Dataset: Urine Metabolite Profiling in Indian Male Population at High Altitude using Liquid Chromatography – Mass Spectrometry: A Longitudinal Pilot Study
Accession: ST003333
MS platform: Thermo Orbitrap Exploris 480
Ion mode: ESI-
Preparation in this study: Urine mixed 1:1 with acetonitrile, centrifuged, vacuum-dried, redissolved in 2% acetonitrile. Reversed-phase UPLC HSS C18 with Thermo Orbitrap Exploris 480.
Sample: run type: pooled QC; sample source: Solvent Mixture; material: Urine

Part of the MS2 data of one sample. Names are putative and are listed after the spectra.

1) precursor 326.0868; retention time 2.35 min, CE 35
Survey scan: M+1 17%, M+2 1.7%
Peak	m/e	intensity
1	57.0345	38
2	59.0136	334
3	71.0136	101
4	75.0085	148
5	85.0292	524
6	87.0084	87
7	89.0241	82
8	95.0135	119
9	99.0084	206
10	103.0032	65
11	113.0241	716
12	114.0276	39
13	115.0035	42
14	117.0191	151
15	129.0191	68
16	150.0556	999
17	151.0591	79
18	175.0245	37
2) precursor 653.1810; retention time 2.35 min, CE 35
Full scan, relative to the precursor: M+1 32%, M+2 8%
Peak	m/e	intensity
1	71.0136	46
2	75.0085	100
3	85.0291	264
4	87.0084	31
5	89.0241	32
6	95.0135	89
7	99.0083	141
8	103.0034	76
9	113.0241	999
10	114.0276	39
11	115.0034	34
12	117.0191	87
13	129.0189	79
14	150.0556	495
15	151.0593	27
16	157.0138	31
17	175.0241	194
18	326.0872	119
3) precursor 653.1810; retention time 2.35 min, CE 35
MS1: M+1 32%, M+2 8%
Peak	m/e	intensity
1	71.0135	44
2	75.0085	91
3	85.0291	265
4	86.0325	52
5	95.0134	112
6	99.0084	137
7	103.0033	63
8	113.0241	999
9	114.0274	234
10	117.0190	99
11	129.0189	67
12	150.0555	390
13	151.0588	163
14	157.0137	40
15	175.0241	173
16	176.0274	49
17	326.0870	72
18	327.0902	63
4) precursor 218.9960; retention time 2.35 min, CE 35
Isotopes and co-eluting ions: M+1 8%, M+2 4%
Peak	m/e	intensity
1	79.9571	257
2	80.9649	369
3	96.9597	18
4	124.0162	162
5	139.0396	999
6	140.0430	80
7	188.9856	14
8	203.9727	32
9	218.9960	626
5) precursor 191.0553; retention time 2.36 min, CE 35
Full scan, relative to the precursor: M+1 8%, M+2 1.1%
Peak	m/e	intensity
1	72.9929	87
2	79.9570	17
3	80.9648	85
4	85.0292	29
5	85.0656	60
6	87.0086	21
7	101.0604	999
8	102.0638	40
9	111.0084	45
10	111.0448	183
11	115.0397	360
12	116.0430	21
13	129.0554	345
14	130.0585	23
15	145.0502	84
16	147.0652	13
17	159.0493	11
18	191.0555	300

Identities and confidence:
1 (326.0868): [M-H]-, C14H17NO8, CC(=O)Nc1ccc(OC2OC(C(=O)O)C(O)C(O)C2O)cc1, Acetaminophen glucuronide [level 2] No standard was run, so an isomer is possible.
Peak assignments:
175.0245 C6H7O6-
150.0556 C8H8NO2-
129.0191 C5H5O4-
117.0191 C4H5O4-
115.0035 C4H3O4-
113.0241 C5H5O3-
103.0032 C3H3O4-
99.0084 C4H3O3-
95.0135 C5H3O2-
89.0241 C3H5O3-
87.0084 C3H3O3-
85.0292 C4H5O2-
75.0085 C2H3O3-
71.0136 C3H3O2-
59.0136 C2H3O2-
57.0345 C3H5O-
2 (653.1810): Composition C28H33N2O16-; not identified further. Class: Organooxygen compounds.
Peak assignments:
326.0872 C14H16NO8-
175.0241 C6H7O6-
150.0556 C8H8NO2-
129.0189 C5H5O4-
117.0191 C4H5O4-
113.0241 C5H5O3-
103.0034 C3H3O4-
99.0083 C4H3O3-
95.0135 C5H3O2-
85.0291 C4H5O2-
75.0085 C2H3O3-
71.0136 C3H3O2-
Chance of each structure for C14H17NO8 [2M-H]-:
Acetaminophen glucuronide, CC(=O)Nc1ccc(OC2OC(C(=O)O)C(O)C(O)C2O)cc1: 0.30
other: 0.70
3 (653.1810): Composition C28H33N2O16-; not identified further. (p = 0.98).
Peak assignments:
326.0870 C14H16NO8-
175.0241 C6H7O6-
150.0555 C8H8NO2-
129.0189 C5H5O4-
117.0190 C4H5O4-
113.0241 C5H5O3-
103.0033 C3H3O4-
99.0084 C4H3O3-
95.0134 C5H3O2-
85.0291 C4H5O2-
75.0085 C2H3O3-
71.0135 C3H3O2-
Chance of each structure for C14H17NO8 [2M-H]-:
Acetaminophen glucuronide, CC(=O)Nc1ccc(OC2OC(C(=O)O)C(O)C(O)C2O)cc1: 0.30
other: 0.70
4 (218.9960): Composition C7H7O6S-; not identified further. Class: Organic sulfuric acids and derivatives. (p = 1.00).
Peak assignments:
218.9960 C7H7O6S- (precursor)
139.0396 C7H7O3- (SO3 lost)
124.0162 C6H4O3-•
80.9649 HO3S-
5 (191.0553): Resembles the [M-H]- spectrum of Tartaric acid (O=C(O)C(O)C(O)C(=O)O, m/z 149.0092); the precursor differs by +C3H6. Likely C7H12O6, observed as [M-H]-. The scaffold is a hypothesis.
Peak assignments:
191.0555 C7H11O6- (precursor)
147.0652 C6H11O4- (CO2 lost)
145.0502 C6H9O4- (CH2O2 lost)
129.0554 C6H9O3- (CH2O3 lost)
115.0397 C5H7O3- (C2H4O3 lost)
101.0604 C5H9O2- (C2H2O4 lost)
87.0086 C3H3O3-
85.0656 C5H9O-
72.9929 C2HO3-
